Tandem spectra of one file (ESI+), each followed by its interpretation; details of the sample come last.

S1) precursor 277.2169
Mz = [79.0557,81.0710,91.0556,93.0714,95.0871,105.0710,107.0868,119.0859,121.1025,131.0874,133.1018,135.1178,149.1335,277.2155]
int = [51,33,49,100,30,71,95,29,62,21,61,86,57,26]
ann = ["C6H7+","C6H9+","C7H7+","C7H9+","C7H11+","C8H9+","C8H11+","C9H11+","C9H13+","","C10H13+","C10H15+","C11H17+","C18H29O2+ precursor"]
Interpretation: Composition C18H29O2+; not identified further. Eluted at 398 s.

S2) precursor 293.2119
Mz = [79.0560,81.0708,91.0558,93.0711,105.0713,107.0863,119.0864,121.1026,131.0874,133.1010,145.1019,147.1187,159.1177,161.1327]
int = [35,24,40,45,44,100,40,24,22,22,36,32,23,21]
ann = ["","C6H9+","","C7H9+","C8H9+","C8H11+","C9H11+","C9H13+","","","C11H13+","C11H15+","C12H15+","C12H17+"]
Interpretation: Ion C18H29O3+, likely [M+H]+ of C18H28O3; structure open. Eluted at 356 s.

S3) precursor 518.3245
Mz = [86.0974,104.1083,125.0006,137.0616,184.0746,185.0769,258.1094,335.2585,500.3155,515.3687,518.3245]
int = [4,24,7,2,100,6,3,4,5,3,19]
ann = ["","C5H14NO+","C2H6O4P+","","C5H15NO4P+","","","","C26H47NO6P+","","C26H49NO7P+ precursor"]
Interpretation: Level 3: LPC 18:3 | C26H48NO7P | [M+H]+. Eluted at 390 s.

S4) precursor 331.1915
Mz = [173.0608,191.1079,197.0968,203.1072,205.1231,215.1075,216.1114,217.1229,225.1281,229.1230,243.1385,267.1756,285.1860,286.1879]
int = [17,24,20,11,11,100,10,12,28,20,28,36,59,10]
ann = ["C11H9O2+","C12H15O2+","C14H13O+","C13H15O2+","C13H17O2+","C14H15O2+","","C14H17O2+","C16H17O+","C15H17O2+","C16H19O2+","C19H23O+","C19H25O2+",""]
Interpretation: Level 2: carnosol | C20H26O4 | [M+H]+ | CC(C)c1cc2c(c(O)c1O)C13CCCC(C)(C)C1CC2OC3=O A positional isomer or stereoisomer could give the same spectrum. Eluted at 396 s.

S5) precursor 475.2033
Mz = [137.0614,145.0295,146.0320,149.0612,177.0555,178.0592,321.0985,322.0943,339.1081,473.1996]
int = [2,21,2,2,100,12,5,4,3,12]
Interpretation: Unassigned. Eluted at 213 s.

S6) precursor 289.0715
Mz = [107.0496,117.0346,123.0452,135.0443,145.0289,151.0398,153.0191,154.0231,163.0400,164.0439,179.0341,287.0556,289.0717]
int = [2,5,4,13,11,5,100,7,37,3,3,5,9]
ann = ["C7H7O+","C8H5O+","C7H7O2+","C8H7O2+","C9H5O2+","","C7H5O4+","","C9H7O3+","","C9H7O4+","","C15H13O6+ precursor"]
Interpretation: Eriodictyol, C15H12O6, [M+H]+, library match (level 2). SMILES c1(O)cc(O)cc2c1C(=O)CC(c1ccc(O)c(O)c1)O2 Could also be O=C1c2cc(O)cc(O)c2OCC1c1ccc(O)c(O)c1. Eluted at 265 s.

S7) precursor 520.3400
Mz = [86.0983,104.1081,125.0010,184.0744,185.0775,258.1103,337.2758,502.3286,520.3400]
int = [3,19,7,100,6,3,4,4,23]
ann = ["","C5H14NO+","C2H6O4P+","C5H15NO4P+","","","","","C26H51NO7P+ precursor"]
Interpretation: Fragments are those of a lysophosphatidylcholine. Mass fits LPC 18:2, C26H50NO7P, as [M+H]+. Eluted at 408 s.

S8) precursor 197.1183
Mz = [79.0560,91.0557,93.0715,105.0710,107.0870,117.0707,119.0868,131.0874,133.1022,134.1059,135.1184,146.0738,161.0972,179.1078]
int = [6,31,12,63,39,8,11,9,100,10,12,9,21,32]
ann = ["","C7H7+","C7H9+","C8H9+","C8H11+","C9H9+","C9H11+","C10H11+","C10H13+","","C10H15+","","C11H13O+","C11H15O2+"]
Interpretation: Neutral formula C11H16O3 ([M+H]+); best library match Loliolide, SMILES CC1(C)CC(O)CC2(C)OC(=O)C=C12. Stereochemistry is not determined. Eluted at 221 s.

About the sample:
Source given for the study: food metagenome
Mass spectrometer: maXis
Extract: ethanol
Method: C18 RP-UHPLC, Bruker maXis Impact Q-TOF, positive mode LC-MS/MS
Material: food and beverage
Dataset: Global Foodomics dataset 3500
MassIVE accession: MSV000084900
